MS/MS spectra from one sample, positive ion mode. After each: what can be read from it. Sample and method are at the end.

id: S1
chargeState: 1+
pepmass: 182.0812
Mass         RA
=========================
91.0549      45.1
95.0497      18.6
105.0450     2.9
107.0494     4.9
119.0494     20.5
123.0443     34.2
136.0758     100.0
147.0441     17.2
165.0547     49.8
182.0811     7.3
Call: Putatively Tyrosine (C9H11NO3, [M+H]+): NC(Cc1ccc(O)cc1)C(=O)O. (Organic acids and derivatives > Carboxylic acids and derivatives). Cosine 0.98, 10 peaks. Elutes at 9.4 min.
Peak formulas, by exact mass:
  182.0811: precursor
  165.0547: C9H9O3+ (loss of NH3)
  147.0441: C9H7O2+ (loss of H2O + NH3)
  136.0758: C8H10NO+ (loss of CH2O2)
  123.0443: C7H7O2+ (loss of C2H5NO)
  119.0494: C8H7O+ (loss of CH5NO2)
  107.0494: C7H7O+ (loss of C2H5NO2)
  95.0497: C6H7O+ (loss of C3H5NO2)
  91.0549: C7H7+ (loss of C2H5NO3)

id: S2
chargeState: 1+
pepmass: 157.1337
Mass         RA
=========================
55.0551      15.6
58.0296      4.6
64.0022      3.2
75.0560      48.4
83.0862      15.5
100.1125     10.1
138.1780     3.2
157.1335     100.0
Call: Likely formula C8H16N2O ([M+H]+, ion C8H17N2O+). Elutes at 3.2 min.
Peak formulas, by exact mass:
  157.1335: precursor
  100.1125: C6H14N+ (loss of C2H3NO)
  83.0862: C6H11+ (loss of C2H6N2O)
  75.0560: C2H7N2O+ (loss of C6H10)
  58.0296: C2H4NO+ (loss of C6H13N)
  55.0551: C4H7+
Chance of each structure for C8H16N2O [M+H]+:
  1-cyclohexyl-3-methylurea, CNC(=O)NC1CCCCC1 0.36
  other 0.64

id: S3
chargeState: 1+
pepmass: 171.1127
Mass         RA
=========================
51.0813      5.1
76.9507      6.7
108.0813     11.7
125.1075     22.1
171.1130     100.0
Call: Ion formula C8H15N2O2+; adduct and structure open. Likely class: Carboxylic acids and derivatives. Elutes at 6.8 min.
Peak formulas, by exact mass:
  171.1130: precursor
  125.1075: C7H13N2+ (loss of CH2O2)
  108.0813: C7H10N+ (loss of CH5NO2)

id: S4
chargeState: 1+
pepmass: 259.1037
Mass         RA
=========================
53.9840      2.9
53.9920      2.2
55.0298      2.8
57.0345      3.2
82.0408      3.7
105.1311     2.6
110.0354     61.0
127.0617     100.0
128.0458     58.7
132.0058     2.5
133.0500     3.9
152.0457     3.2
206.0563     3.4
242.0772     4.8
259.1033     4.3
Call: C9H14N4O5, seen as [M+H]+. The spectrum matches Acadesine, N=C(O)c1ncn(C2OC(CO)C(O)C2O)c1N (MSI level 2). Compound class: Nucleosides, nucleotides, and analogues / Imidazole ribonucleosides and ribonucleotides. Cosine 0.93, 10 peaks. Elutes at 7.3 min.
Peak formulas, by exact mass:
  259.1033: precursor
  242.0772: C9H12N3O5+ (loss of NH3)
  206.0563: C9H8N3O3+ (loss of 2 H2O + NH3)
  152.0457: C6H6N3O2+
  133.0500: C5H9O4+ (piece *C1OC(CO)C(O)C1O)
  128.0458: C4H6N3O2+
  127.0617: C4H7N4O+ (piece *n1cnc(C(=N)O)c1N)
  110.0354: C4H4N3O+
  82.0408: C3H4N3+
  57.0345: C3H5O+
  55.0298: C2H3N2+

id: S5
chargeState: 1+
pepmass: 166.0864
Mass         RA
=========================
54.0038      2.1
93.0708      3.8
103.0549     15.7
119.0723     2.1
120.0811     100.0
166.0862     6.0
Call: Phenylalanine, NC(Cc1ccccc1)C(=O)O; C9H11NO2, [M+H]+. No standard was run. Likely class: Carboxylic acids and derivatives. Elutes at 6.6 min.
Peak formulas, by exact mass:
  166.0862: precursor
  120.0811: C8H10N+ phenylalanine immonium
  103.0549: C8H7+ (loss of CH5NO2)
Chance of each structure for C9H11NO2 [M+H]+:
  Phenylalanine, NC(Cc1ccccc1)C(=O)O 0.94
  other 0.06

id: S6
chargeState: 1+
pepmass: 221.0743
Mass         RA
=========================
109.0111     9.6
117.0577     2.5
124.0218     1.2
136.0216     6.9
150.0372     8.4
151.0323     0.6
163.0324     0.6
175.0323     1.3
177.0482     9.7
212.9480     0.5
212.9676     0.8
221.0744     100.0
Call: [M+H]+ of 2-(4-Morpholinyl)benzothiazole (C11H12N2OS); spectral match. c1ccc2sc(N3CCOCC3)nc2c1. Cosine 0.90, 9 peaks. Elutes at 3.1 min.
Peak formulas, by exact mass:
  221.0744: precursor
  177.0482: C9H9N2S+ (loss of C2H4O)
  175.0323: C9H7N2S+ (loss of C2H6O)
  163.0324: C8H7N2S+ (loss of C3H6O)
  151.0323: C7H7N2S+ (loss of C4H6O)
  150.0372: C8H8NS+ (loss of C3H5NO)
  136.0216: C7H6NS+ (piece *c1nc2ccccc2s1)
  124.0218: C6H6NS+ (loss of C5H7NO)
  117.0577: C8H7N+•
  109.0111: C6H5S+

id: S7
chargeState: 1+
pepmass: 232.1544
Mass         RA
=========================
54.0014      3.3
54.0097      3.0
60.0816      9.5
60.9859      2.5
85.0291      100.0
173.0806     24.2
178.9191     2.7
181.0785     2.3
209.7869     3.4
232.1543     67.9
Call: Lipid: CAR 4:0 (C11H21NO4, [M+H]+). Elutes at 5.3 min.
Peak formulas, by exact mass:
  232.1543: precursor
  173.0806: C8H13O4+ (loss of C3H9N)
  85.0291: C4H5O2+
  60.0816: C3H10N+

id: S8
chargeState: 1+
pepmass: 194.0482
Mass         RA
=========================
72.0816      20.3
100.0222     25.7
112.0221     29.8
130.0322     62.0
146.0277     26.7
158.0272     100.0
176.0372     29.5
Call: Likely formula C6H11NO4S ([M+H]+, ion C6H12NO4S+). Likely class: Carboxylic acids and derivatives. Elutes at 7.9 min.
Peak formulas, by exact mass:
  158.0272: C6H8NO2S+ (loss of 2 H2O)
  146.0277: C5H8NO2S+ (loss of CH4O2)
  130.0322: C5H8NOS+ (loss of CH2O2 + H2O)
  112.0221: C5H6NS+ (loss of CH6O4)
  100.0222: C4H6NS+ (loss of C2H6O4)
  72.0816: C4H10N+
Chance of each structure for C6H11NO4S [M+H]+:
  2-(1,2-dihydroxyethyl)-1,3-thiazolidine-4-carboxylic acid, O=C(O)C1CSC(C(O)CO)N1 0.15
  O=C(O)C1CSC(O)C(CO)N1 (in silico) 0.03
  other 0.82

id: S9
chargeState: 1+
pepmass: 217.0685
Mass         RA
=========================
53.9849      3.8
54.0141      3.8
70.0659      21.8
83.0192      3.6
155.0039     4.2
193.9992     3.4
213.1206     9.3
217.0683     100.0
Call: Unassigned. Elutes at 8.7 min.

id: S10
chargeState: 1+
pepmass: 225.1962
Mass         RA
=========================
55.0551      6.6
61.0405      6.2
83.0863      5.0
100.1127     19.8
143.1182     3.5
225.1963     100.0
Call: C13H24N2O, seen as [M+H]+. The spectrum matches Dicyclohexylurea, O=C(NC1CCCCC1)NC1CCCCC1 (MSI level 2). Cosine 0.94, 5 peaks. Elutes at 2.9 min.
Peak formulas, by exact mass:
  225.1963: precursor
  143.1182: C7H15N2O+ (piece *NC(=O)NC1CCCCC1)
  100.1127: C6H14N+ (piece *NC1CCCCC1)
  83.0863: C6H11+ (piece *C1CCCCC1)
  55.0551: C4H7+

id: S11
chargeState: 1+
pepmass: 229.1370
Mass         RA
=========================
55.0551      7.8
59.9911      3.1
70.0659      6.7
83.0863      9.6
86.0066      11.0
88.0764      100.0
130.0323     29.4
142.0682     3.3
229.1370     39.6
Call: Ion formula C11H21N2OS+; adduct and structure open. Likely class: Oxazinanes. Elutes at 2.9 min.
Peak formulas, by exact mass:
  229.1370: precursor
  130.0323: C5H8NOS+ (loss of C6H13N)
  88.0764: C4H10NO+
  86.0066: C3H4NS+
  83.0863: C6H11+
  70.0659: C4H8N+
  55.0551: C4H7+

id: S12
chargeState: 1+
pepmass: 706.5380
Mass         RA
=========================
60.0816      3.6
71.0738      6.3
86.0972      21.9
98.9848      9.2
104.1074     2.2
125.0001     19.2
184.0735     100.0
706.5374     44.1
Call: phosphatidylcholine; PC 30:0; C38H76NO8P; [M+H]+. Elutes at 2.9 min.
Peak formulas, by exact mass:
  706.5374: precursor
  184.0735: C5H15NO4P+
  125.0001: C2H6O4P+
  98.9848: H4O4P+
  86.0972: C5H12N+

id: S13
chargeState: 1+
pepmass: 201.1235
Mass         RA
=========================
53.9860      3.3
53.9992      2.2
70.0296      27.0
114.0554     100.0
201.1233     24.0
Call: Likely formula C9H16N2O3 ([M+H]+, ion C9H17N2O3+). Likely class: Oxazinanes. Elutes at 3.2 min.
Peak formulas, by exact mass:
  201.1233: precursor
  114.0554: C5H8NO2+ (loss of C4H9NO)
  70.0296: C3H4NO+
Chance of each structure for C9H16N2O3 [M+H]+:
  dimorpholin-4-ylmethanone, O=C(N1CCOCC1)N1CCOCC1 0.35
  other 0.65

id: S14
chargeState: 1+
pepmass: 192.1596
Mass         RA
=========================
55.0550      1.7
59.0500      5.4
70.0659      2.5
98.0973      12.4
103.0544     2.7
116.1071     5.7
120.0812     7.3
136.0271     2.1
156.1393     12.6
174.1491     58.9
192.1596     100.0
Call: Neutral formula C9H21NO3 ([M+H]+); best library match Triisopropanolamine, SMILES CC(O)CN(CC(C)O)CC(C)O. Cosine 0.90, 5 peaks. Elutes at 3.3 min.
Peak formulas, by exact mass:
  192.1596: precursor
  174.1491: C9H20NO2+ (loss of H2O)
  156.1393: C9H18NO+ (loss of 2 H2O)
  116.1071: C6H14NO+ (loss of C3H8O2)
  98.0973: C6H12N+ (loss of C3H10O3)
  59.0500: C3H7O+

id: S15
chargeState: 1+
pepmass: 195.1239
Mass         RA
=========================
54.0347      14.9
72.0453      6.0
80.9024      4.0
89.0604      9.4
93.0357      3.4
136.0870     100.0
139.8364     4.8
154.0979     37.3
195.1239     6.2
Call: Ion formula C9H15N4O+; adduct and structure open. Elutes at 3.1 min.
Peak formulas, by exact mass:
  195.1239: precursor
  154.0979: C7H12N3O+ (loss of C2H3N)
  136.0870: C7H10N3+ (loss of C2H5NO)
  72.0453: C3H6NO+
  54.0347: C3H4N+

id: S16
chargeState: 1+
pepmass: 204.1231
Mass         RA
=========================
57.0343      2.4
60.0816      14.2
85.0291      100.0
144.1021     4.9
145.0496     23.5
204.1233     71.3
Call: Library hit: Acetylcarnitine; C9H17NO4; [M+H]+; CC(=O)OC(CC(=O)[O-])C[N+](C)(C)C. In shorthand, CAR 2:0. (Lipids and lipid-like molecules / Fatty Acyls). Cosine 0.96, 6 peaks. Elutes at 7.4 min.
Peak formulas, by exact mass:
  204.1233: precursor
  145.0496: C6H9O4+ (loss of C3H9N)
  144.1021: C7H14NO2+ (loss of C2H4O2)
  85.0291: C4H5O2+ acylcarnitine marker
  60.0816: C3H10N+ protonated trimethylamine
  57.0343: C3H5O+

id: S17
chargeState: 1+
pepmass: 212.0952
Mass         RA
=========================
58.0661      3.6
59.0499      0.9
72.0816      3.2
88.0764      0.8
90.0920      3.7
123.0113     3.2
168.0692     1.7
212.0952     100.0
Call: Ion formula C7H18NO4S+; adduct and structure open. Elutes at 4.1 min.
Peak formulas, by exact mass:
  212.0952: precursor
  168.0692: C5H14NO3S+ (loss of C2H4O)
  123.0113: C3H7O3S+ (loss of C4H11NO)
  90.0920: C4H12NO+
  88.0764: C4H10NO+
  72.0816: C4H10N+
  59.0499: C3H7O+
  58.0661: C3H8N+

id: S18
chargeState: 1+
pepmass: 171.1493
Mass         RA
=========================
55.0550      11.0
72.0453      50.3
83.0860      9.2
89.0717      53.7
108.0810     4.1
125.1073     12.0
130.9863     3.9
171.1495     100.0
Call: Likely formula C9H18N2O ([M+H]+, ion C9H19N2O+). Elutes at 2.9 min.
Peak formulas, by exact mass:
  171.1495: precursor
  125.1073: C7H13N2+ (loss of C2H6O)
  108.0810: C7H10N+ (loss of C2H9NO)
  89.0717: C3H9N2O+ (loss of C6H10)
  83.0860: C6H11+ (loss of C3H8N2O)
  72.0453: C3H6NO+ (loss of C6H13N)
  55.0550: C4H7+
Chance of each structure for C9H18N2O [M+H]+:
  3-Cyclohexyl-1,1-dimethylurea, CN(C)C(=O)NC1CCCCC1 0.24
  other 0.76

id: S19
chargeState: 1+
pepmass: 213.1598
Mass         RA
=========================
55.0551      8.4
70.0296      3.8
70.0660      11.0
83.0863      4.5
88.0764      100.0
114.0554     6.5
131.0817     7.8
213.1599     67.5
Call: Ion formula C11H21N2O2+; adduct and structure open. Likely class: Oxazinanes. Elutes at 3.0 min.
Peak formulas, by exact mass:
  213.1599: precursor
  131.0817: C5H11N2O2+ (loss of C6H10)
  114.0554: C5H8NO2+ (loss of C6H13N)
  88.0764: C4H10NO+
  83.0863: C6H11+
  70.0660: C4H8N+
  55.0551: C4H7+

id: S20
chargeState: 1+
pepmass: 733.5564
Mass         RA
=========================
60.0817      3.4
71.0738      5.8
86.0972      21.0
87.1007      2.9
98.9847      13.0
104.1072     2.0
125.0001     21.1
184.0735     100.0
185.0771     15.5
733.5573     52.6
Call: Unassigned. Elutes at 2.9 min.

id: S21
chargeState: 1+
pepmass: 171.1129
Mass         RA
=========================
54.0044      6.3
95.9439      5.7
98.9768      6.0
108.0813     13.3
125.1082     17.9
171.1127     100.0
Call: Ion formula C8H15N2O2+; adduct and structure open. Likely class: Carboxylic acids and derivatives. Elutes at 8.1 min.
Peak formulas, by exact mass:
  171.1127: precursor
  125.1082: C7H13N2+ (loss of CH2O2)
  108.0813: C7H10N+ (loss of CH5NO2)

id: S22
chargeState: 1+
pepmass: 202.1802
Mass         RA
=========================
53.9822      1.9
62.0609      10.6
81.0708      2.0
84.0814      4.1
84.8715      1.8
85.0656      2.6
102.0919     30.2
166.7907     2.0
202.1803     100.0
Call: Neutral formula C11H23NO2 ([M+H]+); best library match 4-Hydroxy-1-(2-hydroxyethyl)-2,2,6,6-tetramethylpiperidine, SMILES CC1(C)CC(O)CC(C)(C)N1CCO. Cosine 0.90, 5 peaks. Elutes at 4.6 min.
Peak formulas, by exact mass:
  202.1803: precursor
  102.0919: C5H12NO+
  85.0656: C5H9O+
  84.0814: C5H10N+ tetrahydropyridinium (piperidine type)
  81.0708: C6H9+
  62.0609: C2H8NO+

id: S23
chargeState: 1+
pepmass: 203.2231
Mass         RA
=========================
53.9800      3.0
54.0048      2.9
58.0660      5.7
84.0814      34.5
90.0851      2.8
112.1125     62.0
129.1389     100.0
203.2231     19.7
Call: Spermine, NCCCNCCCCNCCCN; C10H26N4, [M+H]+. No standard was run. Likely class: Organonitrogen compounds. Elutes at 7.4 min.
Peak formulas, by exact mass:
  203.2231: precursor
  129.1389: C7H17N2+ (piece *CCCCNCCCN)
  84.0814: C5H10N+
  58.0660: C3H8N+
Chance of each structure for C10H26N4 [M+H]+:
  Spermine, NCCCNCCCCNCCCN 0.92
  other 0.08

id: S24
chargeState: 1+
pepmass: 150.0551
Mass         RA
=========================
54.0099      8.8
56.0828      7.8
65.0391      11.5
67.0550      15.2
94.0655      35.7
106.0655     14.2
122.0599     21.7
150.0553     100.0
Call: Putatively Pyridoxal (C8H9NO3, [M+H-H2O]+): C(O)c1cnc(C)c(O)c1C=O. (Organoheterocyclic compounds > Pyridines and derivatives). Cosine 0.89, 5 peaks. Elutes at 5.3 min.
Peak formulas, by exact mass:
  150.0553: precursor
  122.0599: C7H8NO+ (loss of CO)
  106.0655: C7H8N+ (loss of CO2)
  94.0655: C6H8N+ (loss of C2O2)
  67.0550: C5H7+ (loss of C3HNO2)
  65.0391: C5H5+ (loss of C3H3NO2)

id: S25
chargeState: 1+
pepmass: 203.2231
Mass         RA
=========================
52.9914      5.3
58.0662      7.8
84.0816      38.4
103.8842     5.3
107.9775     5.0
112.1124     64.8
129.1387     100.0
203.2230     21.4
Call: Spermine, NCCCNCCCCNCCCN; C10H26N4, [M+H]+. No standard was run. Likely class: Organonitrogen compounds. Elutes at 6.1 min.
Peak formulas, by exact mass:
  203.2230: precursor
  129.1387: C7H17N2+ (piece *CCCCNCCCN)
  84.0816: C5H10N+
  58.0662: C3H8N+
Chance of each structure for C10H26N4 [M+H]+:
  Spermine, NCCCNCCCCNCCCN 0.92
  other 0.08

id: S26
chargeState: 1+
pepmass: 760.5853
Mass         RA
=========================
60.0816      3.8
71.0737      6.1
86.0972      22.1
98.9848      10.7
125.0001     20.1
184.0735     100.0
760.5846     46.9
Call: PC 34:1, C42H82NO8P, [M+H]+; phosphatidylcholine by its class-specific fragments. Elutes at 2.9 min.
Peak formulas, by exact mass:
  760.5846: precursor
  184.0735: C5H15NO4P+
  125.0001: C2H6O4P+
  98.9848: H4O4P+
  86.0972: C5H12N+

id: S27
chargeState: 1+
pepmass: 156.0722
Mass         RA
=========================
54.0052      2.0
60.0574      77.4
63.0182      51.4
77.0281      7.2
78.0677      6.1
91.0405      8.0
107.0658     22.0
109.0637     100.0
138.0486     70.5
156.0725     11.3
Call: Not annotated. Elutes at 8.1 min.

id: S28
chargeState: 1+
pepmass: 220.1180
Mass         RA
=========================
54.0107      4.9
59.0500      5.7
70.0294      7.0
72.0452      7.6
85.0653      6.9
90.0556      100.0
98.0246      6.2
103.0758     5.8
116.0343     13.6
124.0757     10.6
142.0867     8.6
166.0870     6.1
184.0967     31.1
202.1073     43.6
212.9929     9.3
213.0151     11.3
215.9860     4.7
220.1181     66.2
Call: Putatively pantothenic acid (C9H17NO5, [M+H]+): CC(C)(CO)C(O)C(=O)NCCC(=O)O. Belongs to Organic oxygen compounds / Organooxygen compounds. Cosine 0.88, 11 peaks. Elutes at 5.8 min.
Peak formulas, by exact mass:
  220.1181: precursor
  202.1073: C9H16NO4+ (loss of H2O)
  184.0967: C9H14NO3+ (loss of 2 H2O)
  166.0870: C9H12NO2+ (loss of 3 H2O)
  142.0867: C7H12NO2+ (loss of C2H6O3)
  124.0757: C7H10NO+ (loss of C2H8O4)
  116.0343: C4H6NO3+ (piece *C(=O)NCCC(=O)O)
  103.0758: C5H11O2+ (piece *C(O)C(C)(C)CO)
  98.0246: C4H4NO2+
  90.0556: C3H8NO2+
  85.0653: C5H9O+
  72.0452: C3H6NO+

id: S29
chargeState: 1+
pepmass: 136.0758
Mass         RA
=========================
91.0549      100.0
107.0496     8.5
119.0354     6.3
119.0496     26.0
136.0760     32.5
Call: Ion formula C8H10NO+; adduct and structure open. May be an in-source fragment. Elutes at 9.4 min.
Peak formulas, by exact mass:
  136.0760: precursor
  119.0496: C8H7O+ (loss of NH3)
  107.0496: C7H7O+ (loss of CH3N)
  91.0549: C7H7+ (loss of CH3NO)

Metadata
Organism: Homo sapiens
Mass spectrometer: Thermo Q Exactive HF hybrid Orbitrap
Sample: treatment: vehicle (PBS); material: cultured PDAC cells; chromatography: HILIC; WatersTM CSH-C18 (2.1 x100 mm, 1.7 μm)
Study: Targeting Pancreatic Cancer Metabolic Dependencies through Glutamine Antagonism (Lipidomics-human)
